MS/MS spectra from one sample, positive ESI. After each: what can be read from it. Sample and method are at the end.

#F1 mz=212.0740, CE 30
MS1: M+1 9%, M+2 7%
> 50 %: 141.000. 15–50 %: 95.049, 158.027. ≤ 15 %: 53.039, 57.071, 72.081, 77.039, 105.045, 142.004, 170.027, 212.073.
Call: Ion C10H14NO2S+, likely [M+H]+ of C10H13NO2S; structure open. Eluted at 0.0 min.
Peaks:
- m/z 212.073 C10H14NO2S+ precursor
- m/z 158.027 C6H8NO2S+ (loss of C4H6)
- m/z 141.000 C6H5O2S+ (loss of C4H9N)
- m/z 95.049 C6H7O+ (loss of C4H7NOS)
- m/z 57.071 C4H9+ (loss of C6H5NO2S)
- m/z 53.039 C4H5+ (loss of C6H9NO2S)

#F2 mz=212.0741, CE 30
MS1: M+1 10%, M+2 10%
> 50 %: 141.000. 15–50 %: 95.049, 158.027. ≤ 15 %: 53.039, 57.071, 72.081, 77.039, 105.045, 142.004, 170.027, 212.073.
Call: Ion C10H14NO2S+, likely [M+H]+ of C10H13NO2S; structure open. Eluted at 0.4 min.
Peaks:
- m/z 212.073 C10H14NO2S+ precursor
- m/z 158.027 C6H8NO2S+ (loss of C4H6)
- m/z 141.000 C6H5O2S+ (loss of C4H9N)
- m/z 95.049 C6H7O+ (loss of C4H7NOS)
- m/z 57.071 C4H9+ (loss of C6H5NO2S)
- m/z 53.039 C4H5+ (loss of C6H9NO2S)

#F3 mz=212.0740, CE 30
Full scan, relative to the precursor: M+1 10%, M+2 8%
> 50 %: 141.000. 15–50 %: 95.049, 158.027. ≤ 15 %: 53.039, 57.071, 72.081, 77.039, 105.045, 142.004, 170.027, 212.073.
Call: Ion C10H14NO2S+, likely [M+H]+ of C10H13NO2S; structure open. Eluted at 0.9 min.
Peaks:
- m/z 212.073 C10H14NO2S+ precursor
- m/z 158.027 C6H8NO2S+ (loss of C4H6)
- m/z 141.000 C6H5O2S+ (loss of C4H9N)
- m/z 95.049 C6H7O+ (loss of C4H7NOS)
- m/z 57.071 C4H9+ (loss of C6H5NO2S)
- m/z 53.039 C4H5+ (loss of C6H9NO2S)

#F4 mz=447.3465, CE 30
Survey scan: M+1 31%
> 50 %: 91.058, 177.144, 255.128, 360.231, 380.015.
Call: No confident match or formula. Eluted at 0.9 min.

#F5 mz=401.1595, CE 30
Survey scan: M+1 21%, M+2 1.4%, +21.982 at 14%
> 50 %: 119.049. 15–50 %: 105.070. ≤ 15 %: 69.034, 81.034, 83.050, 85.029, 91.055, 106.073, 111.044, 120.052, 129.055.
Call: Ion C22H25O7+, likely [M+H]+ of C22H24O7; structure open. Class: Benzene and substituted derivatives. Eluted at 1.1 min.
Peaks:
- m/z 119.049 C8H7O+
- m/z 105.070 C8H9+
- m/z 81.034 C5H5O+

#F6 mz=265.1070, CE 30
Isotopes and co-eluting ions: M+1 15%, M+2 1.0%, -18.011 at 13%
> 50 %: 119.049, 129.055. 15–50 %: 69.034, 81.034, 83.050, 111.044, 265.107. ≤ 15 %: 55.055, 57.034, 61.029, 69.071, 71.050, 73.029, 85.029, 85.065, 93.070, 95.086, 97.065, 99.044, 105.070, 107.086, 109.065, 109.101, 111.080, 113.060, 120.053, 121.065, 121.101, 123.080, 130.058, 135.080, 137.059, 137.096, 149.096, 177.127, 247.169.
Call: Ion formula C14H17O5+; adduct and structure open. Eluted at 1.1 min.
Peaks:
- m/z 265.107 C14H17O5+ precursor
- m/z 137.096 C9H13O+ (loss of C5H4O4)
- m/z 137.059 C8H9O2+ (loss of C6H8O3)
- m/z 129.055 C6H9O3+ (loss of C8H8O2)
- m/z 123.080 C8H11O+ (loss of C6H6O4)
- m/z 119.049 C8H7O+ (loss of C6H10O4)
- m/z 111.044 C6H7O2+ (loss of C8H10O3)
- m/z 109.101 C8H13+ (loss of C6H4O5)
- m/z 99.044 C5H7O2+ (loss of C9H10O3)
- m/z 85.029 C4H5O2+ (loss of C10H12O3)
- m/z 83.050 C5H7O+ (loss of C9H10O4)
- m/z 81.034 C5H5O+ (loss of C9H12O4)
- m/z 71.050 C4H7O+ (loss of C10H10O4)
- m/z 69.034 C4H5O+ (loss of C10H12O4)
- m/z 61.029 C2H5O2+
- m/z 57.034 C3H5O+
- m/z 55.055 C4H7+

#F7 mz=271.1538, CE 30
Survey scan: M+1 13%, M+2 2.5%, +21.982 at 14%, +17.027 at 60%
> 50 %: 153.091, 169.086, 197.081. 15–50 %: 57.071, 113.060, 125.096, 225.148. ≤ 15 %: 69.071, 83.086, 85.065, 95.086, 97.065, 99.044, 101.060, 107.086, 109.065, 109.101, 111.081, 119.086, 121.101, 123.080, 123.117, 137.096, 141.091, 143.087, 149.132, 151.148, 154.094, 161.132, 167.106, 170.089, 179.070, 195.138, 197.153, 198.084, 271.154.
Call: Ion formula C14H23O5+; adduct and structure open. Eluted at 1.1 min.
Peaks:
- m/z 271.154 C14H23O5+ precursor
- m/z 225.148 C13H21O3+ (loss of CH2O2)
- m/z 197.153 C12H21O2+ (loss of C2H2O3)
- m/z 197.081 C10H13O4+ (loss of C4H10O)
- m/z 195.138 C12H19O2+ (loss of C2H4O3)
- m/z 169.086 C9H13O3+ (loss of C5H10O2)
- m/z 167.106 C10H15O2+ (loss of C4H8O3)
- m/z 161.132 C12H17+ (loss of C2H6O5)
- m/z 153.091 C9H13O2+ (loss of C5H10O3)
- m/z 151.148 C11H19+ (loss of C3H4O5)
- m/z 149.132 C11H17+ (loss of C3H6O5)
- m/z 141.091 C8H13O2+ (loss of C6H10O3)
- m/z 137.096 C9H13O+ (loss of C5H10O4)
- m/z 125.096 C8H13O+ (loss of C6H10O4)
- m/z 123.080 C8H11O+ (loss of C6H12O4)
- m/z 121.101 C9H13+ (loss of C5H10O5)
- m/z 119.086 C9H11+ (loss of C5H12O5)
- m/z 113.060 C6H9O2+ (loss of C8H14O3)
- m/z 111.081 C7H11O+ (loss of C7H12O4)
- m/z 109.101 C8H13+ (loss of C6H10O5)
- m/z 109.065 C7H9O+ (loss of C7H14O4)
- m/z 107.086 C8H11+ (loss of C6H12O5)
- m/z 101.060 C5H9O2+ (loss of C9H14O3)
- m/z 99.044 C5H7O2+ (loss of C9H16O3)
- m/z 97.065 C6H9O+ (loss of C8H14O4)
- m/z 95.086 C7H11+ (loss of C7H12O5)
- m/z 85.065 C5H9O+ (loss of C9H14O4)
- m/z 83.086 C6H11+ (loss of C8H12O5)
- m/z 69.071 C5H9+
- m/z 57.071 C4H9+

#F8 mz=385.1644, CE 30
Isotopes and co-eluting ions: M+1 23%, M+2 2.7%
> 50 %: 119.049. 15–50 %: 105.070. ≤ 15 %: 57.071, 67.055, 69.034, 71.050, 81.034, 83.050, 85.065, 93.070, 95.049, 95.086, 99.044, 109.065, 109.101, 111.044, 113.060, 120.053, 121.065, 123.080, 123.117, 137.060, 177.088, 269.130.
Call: Ion formula C22H25O6+; adduct and structure open. Eluted at 1.3 min.
Peaks:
- m/z 119.049 C8H7O+
- m/z 113.060 C6H9O2+
- m/z 111.044 C6H7O2+
- m/z 105.070 C8H9+
- m/z 95.049 C6H7O+

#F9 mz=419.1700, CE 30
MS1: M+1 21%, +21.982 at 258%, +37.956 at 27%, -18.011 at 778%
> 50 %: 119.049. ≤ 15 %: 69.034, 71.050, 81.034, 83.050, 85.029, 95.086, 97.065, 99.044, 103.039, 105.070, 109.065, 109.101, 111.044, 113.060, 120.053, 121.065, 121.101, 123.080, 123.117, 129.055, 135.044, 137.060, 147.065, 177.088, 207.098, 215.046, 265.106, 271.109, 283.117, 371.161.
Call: Ion formula C22H27O8+; adduct and structure open. Class: Benzene and substituted derivatives. Eluted at 1.3 min.
Peaks:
- m/z 137.060 C8H9O2+
- m/z 129.055 C6H9O3+
- m/z 119.049 C8H7O+
- m/z 111.044 C6H7O2+
- m/z 105.070 C8H9+
- m/z 69.034 C4H5O+
Structure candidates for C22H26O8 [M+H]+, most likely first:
- Cc1ccc(C(=O)OCC(O)C(O)C(O)C(O)COC(=O)c2ccc(C)cc2)cc1 (in silico), p=14%
- other, p=86%

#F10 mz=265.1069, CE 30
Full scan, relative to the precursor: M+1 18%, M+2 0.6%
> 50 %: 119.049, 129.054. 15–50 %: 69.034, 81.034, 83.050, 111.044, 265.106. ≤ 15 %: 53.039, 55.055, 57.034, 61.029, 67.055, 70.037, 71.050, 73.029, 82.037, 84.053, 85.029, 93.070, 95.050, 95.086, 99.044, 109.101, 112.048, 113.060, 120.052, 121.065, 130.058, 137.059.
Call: Ion formula C14H17O5+; adduct and structure open. Eluted at 1.3 min.
Peaks:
- m/z 265.106 C14H17O5+ precursor
- m/z 137.059 C8H9O2+ (loss of C6H8O3)
- m/z 129.054 C6H9O3+ (loss of C8H8O2)
- m/z 119.049 C8H7O+ (loss of C6H10O4)
- m/z 111.044 C6H7O2+ (loss of C8H10O3)
- m/z 99.044 C5H7O2+ (loss of C9H10O3)
- m/z 85.029 C4H5O2+ (loss of C10H12O3)
- m/z 83.050 C5H7O+ (loss of C9H10O4)
- m/z 81.034 C5H5O+ (loss of C9H12O4)
- m/z 73.029 C3H5O2+ (loss of C11H12O3)
- m/z 71.050 C4H7O+ (loss of C10H10O4)
- m/z 69.034 C4H5O+ (loss of C10H12O4)
- m/z 61.029 C2H5O2+
- m/z 57.034 C3H5O+
- m/z 55.055 C4H7+

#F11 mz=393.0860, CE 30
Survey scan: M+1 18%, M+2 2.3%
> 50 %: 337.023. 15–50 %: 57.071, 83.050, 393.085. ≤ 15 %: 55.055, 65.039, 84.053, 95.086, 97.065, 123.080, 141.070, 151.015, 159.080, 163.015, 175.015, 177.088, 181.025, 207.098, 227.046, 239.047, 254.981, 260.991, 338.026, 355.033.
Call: Unassigned. Eluted at 1.3 min.

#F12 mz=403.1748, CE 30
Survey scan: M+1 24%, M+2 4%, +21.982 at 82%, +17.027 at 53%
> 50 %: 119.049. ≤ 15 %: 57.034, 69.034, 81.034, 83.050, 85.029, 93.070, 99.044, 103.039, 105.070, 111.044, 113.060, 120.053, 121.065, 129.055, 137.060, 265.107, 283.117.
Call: Ion C22H27O7+, likely [M+H]+ of C22H26O7; structure open. Eluted at 1.4 min.
Peaks:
- m/z 137.060 C8H9O2+
- m/z 119.049 C8H7O+
- m/z 111.044 C6H7O2+
- m/z 81.034 C5H5O+
- m/z 69.034 C4H5O+
Structure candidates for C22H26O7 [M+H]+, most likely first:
- Cc1ccc(C2OC3COC(c4ccc(CO)cc4)OC3C(C(O)CO)O2)cc1 (in silico), p=6%
- Cc1ccc(C2OCC3OC(c4ccc(CO)cc4)OC(C(O)CO)C3O2)cc1 (in silico), p=4%
- Cc1ccc(C(=O)OCC(O)C(O)C(O)C2COC(c3ccc(C)cc3)O2)cc1 (in silico), p=4%
- other, p=86%

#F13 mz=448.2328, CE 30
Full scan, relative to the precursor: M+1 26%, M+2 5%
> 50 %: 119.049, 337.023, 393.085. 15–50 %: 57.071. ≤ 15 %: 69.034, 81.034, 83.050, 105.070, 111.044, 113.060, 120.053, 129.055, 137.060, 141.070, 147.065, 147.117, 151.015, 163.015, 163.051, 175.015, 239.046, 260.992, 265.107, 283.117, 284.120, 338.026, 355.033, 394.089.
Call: No confident match or formula. Eluted at 1.4 min.

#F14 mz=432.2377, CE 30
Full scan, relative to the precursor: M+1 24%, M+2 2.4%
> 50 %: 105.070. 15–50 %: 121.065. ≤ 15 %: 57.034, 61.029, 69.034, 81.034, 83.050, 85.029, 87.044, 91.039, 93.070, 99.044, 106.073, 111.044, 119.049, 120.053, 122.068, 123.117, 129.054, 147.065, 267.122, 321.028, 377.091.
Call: Ion C24H34NO6+, likely [M+NH4]+ of C24H30O6; structure open. Eluted at 1.4 min.
Peaks:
- m/z 147.065 C6H11O4+
- m/z 129.054 C6H9O3+
- m/z 121.065 C8H9O+
- m/z 119.049 C8H7O+
- m/z 105.070 C8H9+
- m/z 69.034 C4H5O+

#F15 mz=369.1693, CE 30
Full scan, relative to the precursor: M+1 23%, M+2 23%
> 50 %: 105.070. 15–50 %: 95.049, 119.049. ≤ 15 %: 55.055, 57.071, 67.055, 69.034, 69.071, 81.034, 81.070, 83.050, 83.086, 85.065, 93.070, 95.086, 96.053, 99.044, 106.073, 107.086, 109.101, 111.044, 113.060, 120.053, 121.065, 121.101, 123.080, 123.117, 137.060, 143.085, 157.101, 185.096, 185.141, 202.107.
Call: Ion formula C22H25O5+; adduct and structure open. Eluted at 1.4 min.
Peaks:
- m/z 119.049 C8H7O+
- m/z 105.070 C8H9+
- m/z 95.049 C6H7O+
- m/z 69.034 C4H5O+
Structure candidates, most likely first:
- Cc1ccc(C2OC3COC(c4ccc(C)cc4)OC3C(C(O)CO)O2)cc1 as [M+H-H2O]+, p=30%
- Cc1ccc(C2OCC3OC4COC(c5ccc(C)cc5)OC4C3O2)cc1 as [M+H]+ (in silico), p=4%
- Cc1ccc(C2OCC3OCC4OC(c5ccc(C)cc5)OC4C3O2)cc1 as [M+H]+ (in silico), p=4%
- other, p=62%

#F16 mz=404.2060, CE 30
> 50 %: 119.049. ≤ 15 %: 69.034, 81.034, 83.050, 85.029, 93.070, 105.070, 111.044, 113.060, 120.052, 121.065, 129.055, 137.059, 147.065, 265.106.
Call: Ion C22H30NO6+, likely [M+NH4]+ of C22H26O6; structure open. Eluted at 1.4 min.
Peaks:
- m/z 137.059 C8H9O2+
- m/z 129.055 C6H9O3+
- m/z 121.065 C8H9O+
- m/z 119.049 C8H7O+
- m/z 105.070 C8H9+
- m/z 69.034 C4H5O+
Structure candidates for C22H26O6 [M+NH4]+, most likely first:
- Cc1ccc(C2OC3COC(c4ccc(C)cc4)OC3C(C(O)CO)O2)cc1, p=44%
- Cc1ccc(C2OCC(C(O)C(O)C3COC(c4ccc(C)cc4)O3)O2)cc1, p=7%
- Cc1ccc(C2OCC(C3OC(c4ccc(C)cc4)OC3C(O)CO)O2)cc1, p=4%
- Cc1cccc(C2OC3COC(c4cccc(C)c4)OC3C(C(O)CO)O2)c1, p=3%
- other, p=42%

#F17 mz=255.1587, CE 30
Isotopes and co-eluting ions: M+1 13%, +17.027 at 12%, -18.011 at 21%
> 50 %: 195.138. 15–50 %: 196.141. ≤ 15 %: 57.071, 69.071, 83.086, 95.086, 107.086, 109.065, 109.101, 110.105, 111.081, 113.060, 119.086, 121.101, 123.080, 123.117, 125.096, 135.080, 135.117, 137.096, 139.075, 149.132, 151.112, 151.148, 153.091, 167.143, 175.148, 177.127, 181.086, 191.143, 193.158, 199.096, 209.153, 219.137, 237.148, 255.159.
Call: Ion formula C14H23O4+; adduct and structure open. Eluted at 1.4 min.
Peaks:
- m/z 255.159 C14H23O4+ precursor
- m/z 199.096 C10H15O4+ (loss of C4H8)
- m/z 195.138 C12H19O2+ (loss of C2H4O2)
- m/z 193.158 C13H21O+ (loss of CH2O3)
- m/z 191.143 C13H19O+ (loss of CH2O2 + H2O)
- m/z 167.143 C11H19O+ (loss of C3H4O3)
- m/z 151.148 C11H19+ (loss of C3H4O4)
- m/z 149.132 C11H17+ (loss of C3H6O4)
- m/z 139.075 C8H11O2+ (loss of C6H12O2)
- m/z 137.096 C9H13O+ (loss of C5H10O3)
- m/z 109.101 C8H13+ (loss of C6H10O4)
- m/z 57.071 C4H9+ (loss of C10H14O4)

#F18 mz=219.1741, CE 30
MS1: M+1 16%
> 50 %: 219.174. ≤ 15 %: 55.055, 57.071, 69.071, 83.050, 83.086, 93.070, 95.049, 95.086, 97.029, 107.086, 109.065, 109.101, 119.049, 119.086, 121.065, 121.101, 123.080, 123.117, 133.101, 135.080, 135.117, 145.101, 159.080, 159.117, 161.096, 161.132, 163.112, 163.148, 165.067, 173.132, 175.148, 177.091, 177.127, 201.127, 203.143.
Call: Ion formula C15H23O+; adduct and structure open. Eluted at 1.4 min.
Peaks:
- m/z 219.174 C15H23O+ precursor
- m/z 203.143 C14H19O+ (loss of CH4)
- m/z 177.127 C12H17O+ (loss of C3H6)
- m/z 175.148 C13H19+ (loss of C2H4O)
- m/z 173.132 C13H17+ (loss of C2H6O)
- m/z 163.148 C12H19+ (loss of C3H4O)
- m/z 163.112 C11H15O+ (loss of C4H8)
- m/z 161.132 C12H17+ (loss of C3H6O)
- m/z 161.096 C11H13O+ (loss of C4H10)
- m/z 159.117 C12H15+ (loss of C3H8O)
- m/z 145.101 C11H13+ (loss of C4H10O)
- m/z 135.117 C10H15+ (loss of C5H8O)
- m/z 135.080 C9H11O+ (loss of C6H12)
- m/z 133.101 C10H13+ (loss of C5H10O)
- m/z 123.080 C8H11O+ (loss of C7H12)
- m/z 121.101 C9H13+ (loss of C6H10O)
- m/z 121.065 C8H9O+ (loss of C7H14)
- m/z 119.086 C9H11+ (loss of C6H12O)
- m/z 119.049 C8H7O+ (loss of C7H16)
- m/z 109.101 C8H13+ (loss of C7H10O)
- m/z 109.065 C7H9O+ (loss of C8H14)
- m/z 107.086 C8H11+ (loss of C7H12O)
- m/z 95.086 C7H11+ (loss of C8H12O)
- m/z 95.049 C6H7O+ (loss of C9H16)
- m/z 93.070 C7H9+ (loss of C8H14O)
- m/z 83.086 C6H11+ (loss of C9H12O)
- m/z 83.050 C5H7O+ (loss of C10H16)
- m/z 69.071 C5H9+ (loss of C10H14O)
- m/z 57.071 C4H9+ (loss of C11H14O)
- m/z 55.055 C4H7+ (loss of C11H16O)
Structure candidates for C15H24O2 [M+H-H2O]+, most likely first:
- 2,6-di-tert-butyl-4-methoxyphenol, COc1cc(C(C)(C)C)c(O)c(C(C)(C)C)c1, p=17%
- 3,5-Di-tert-butyl-4-hydroxybenzyl alcohol, CC(C)(C)c1cc(CO)cc(C(C)(C)C)c1O, p=5%
- other, p=78%

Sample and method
Organism: Cricetulus griseus
Instrument: Thermo Q Exactive Orbitrap
Sample: material: Golgi membrane from CHO cells; extract: acidified chloroform/methanol (1:2); Golgi membrane sample; chromatography: Reversed phase; ACQUITY BEH C8 column (2.1 × 100 mm, 1.7 µm)
Dataset: Analysis of short chain phosphatidylcholine (PC) on the Golgi membrane
